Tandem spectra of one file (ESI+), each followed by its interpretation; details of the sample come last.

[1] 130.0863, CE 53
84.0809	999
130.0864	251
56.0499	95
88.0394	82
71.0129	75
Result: Ion C6H12NO2+, likely [M+H]+ of C6H11NO2; structure open. Observed at 16.9 min.
Peaks: 56.0499: C3H6N+ (loss of C3H6O2); 71.0129: C3H3O2+ (loss of C3H9N); 84.0809: C5H10N+ (loss of CH2O2); 88.0394: C3H6NO2+ (loss of C3H6); 130.0864: C6H12NO2+ precursor
Structure candidates for C6H11NO2 [M+H]+, most likely first: Pipecolic acid, O=C(O)C1CCCCN1 34%; 2-iminohexanoic acid, CCCCC(=N)C(=O)O 4%; something else 62%

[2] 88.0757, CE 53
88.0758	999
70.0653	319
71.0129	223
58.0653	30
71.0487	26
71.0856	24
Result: Ion C4H10NO+, likely [M+H]+ of C4H9NO; structure open. Observed at 16.8 min.
Peaks: 58.0653: C3H8N+ (loss of CH2O); 70.0653: C4H8N+ (loss of H2O); 71.0487: C4H7O+ (loss of NH3); 88.0758: C4H10NO+ precursor
Structure candidates for C4H9NO [M+H]+, most likely first: 2-(1-Aziridinyl)ethanol, OCCN1CC1 15%; pyrrolidin-3-ol, OC1CCNC1 6%; Morpholine, C1COCCN1 6%; 3-aminobutan-2-one, CC(=O)C(C)N 4%; something else 69%

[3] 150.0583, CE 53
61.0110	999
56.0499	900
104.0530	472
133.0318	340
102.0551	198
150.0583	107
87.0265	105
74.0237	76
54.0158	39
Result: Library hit: Methionine; C5H11NO2S; [M+H]+; CSCCC(N)C(=O)O. Observed at 16.9 min.
Peaks: 56.0499: C3H6N+ (loss of C2H6O2S); 61.0110: C2H5S+ (loss of C3H7NO2); 74.0237: C2H4NO2+ (loss of C3H8S); 87.0265: C4H7S+ (loss of CH5NO2); 102.0551: C4H8NO2+ (loss of CH4S); 104.0530: C4H10NS+ (loss of CH2O2); 133.0318: C5H9O2S+ (loss of NH3); 150.0583: C5H12NO2S+ precursor

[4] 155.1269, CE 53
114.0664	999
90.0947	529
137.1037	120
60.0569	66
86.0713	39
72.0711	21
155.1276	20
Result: Unknown. Observed at 16.9 min.

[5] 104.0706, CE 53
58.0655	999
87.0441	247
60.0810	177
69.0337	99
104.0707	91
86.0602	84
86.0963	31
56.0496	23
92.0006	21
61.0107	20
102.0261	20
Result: Ion C4H10NO2+, likely [M+H]+ of C4H9NO2; structure open. Observed at 17.0 min.
Peaks: 58.0655: C3H8N+ (loss of CH2O2); 60.0810: C3H10N+ (loss of CO2); 69.0337: C4H5O+ (loss of H2O + NH3); 86.0602: C4H8NO+ (loss of H2O); 87.0441: C4H7O2+ (loss of NH3); 104.0707: C4H10NO2+ precursor

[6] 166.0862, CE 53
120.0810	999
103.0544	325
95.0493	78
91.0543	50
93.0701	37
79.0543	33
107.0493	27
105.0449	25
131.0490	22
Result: Phenylalanine, C9H11NO2, [M+H]+, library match (level 2). SMILES NC(Cc1ccccc1)C(=O)O. Observed at 16.8 min.
Peaks: 79.0543: C6H7+ (piece *c1ccccc1); 91.0543: C7H7+ benzyl/tropylium; 93.0701: C7H9+ (piece *Cc1ccccc1); 95.0493: C6H7O+ (loss of C3H5NO); 103.0544: C8H7+ (loss of CH5NO2); 107.0493: C7H7O+ (loss of C2H5NO); 120.0810: C8H10N+ phenylalanine immonium

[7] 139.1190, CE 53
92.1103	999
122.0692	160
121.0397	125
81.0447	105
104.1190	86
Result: No annotation. Observed at 16.9 min.

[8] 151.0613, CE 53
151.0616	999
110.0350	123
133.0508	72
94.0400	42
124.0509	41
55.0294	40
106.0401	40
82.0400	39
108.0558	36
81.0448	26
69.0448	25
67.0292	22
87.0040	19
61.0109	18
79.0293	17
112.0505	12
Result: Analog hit: Hypoxanthine | O=c1[nH]cnc2[nH]cnc12 | [M+H]+ | delta +14.0157 | +CH2. Ion C6H7N4O+, neutral C6H6N4O. Treat the relationship as a lead only. Observed at 17.0 min.
Peaks: 55.0294: C2H3N2+ (loss of C4H4N2O); 67.0292: C3H3N2+ (loss of C3H4N2O); 69.0448: C3H5N2+ (loss of C3H2N2O); 79.0293: C4H3N2+ (loss of C2H4N2O); 81.0448: C4H5N2+ (loss of C2H2N2O); 82.0400: C3H4N3+ (loss of C3H3NO); 94.0400: C4H4N3+ (loss of C2H3NO); 106.0401: C5H4N3+ (loss of CH3NO); 108.0558: C5H6N3+ (loss of HNCO); 110.0350: C4H4N3O+ (loss of C2H3N); 124.0509: C5H6N3O+ (loss of HCN); 133.0508: C6H5N4+ (loss of H2O); 151.0616: C6H7N4O+ precursor

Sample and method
MS platform: Thermo Q Exactive Orbitrap
Study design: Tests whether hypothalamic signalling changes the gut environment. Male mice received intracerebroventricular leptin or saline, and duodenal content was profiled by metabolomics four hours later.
Run type: pooled QC
This injection: treatment group: Quality Control; material: Duodenum; sample source: Quality Control
Title: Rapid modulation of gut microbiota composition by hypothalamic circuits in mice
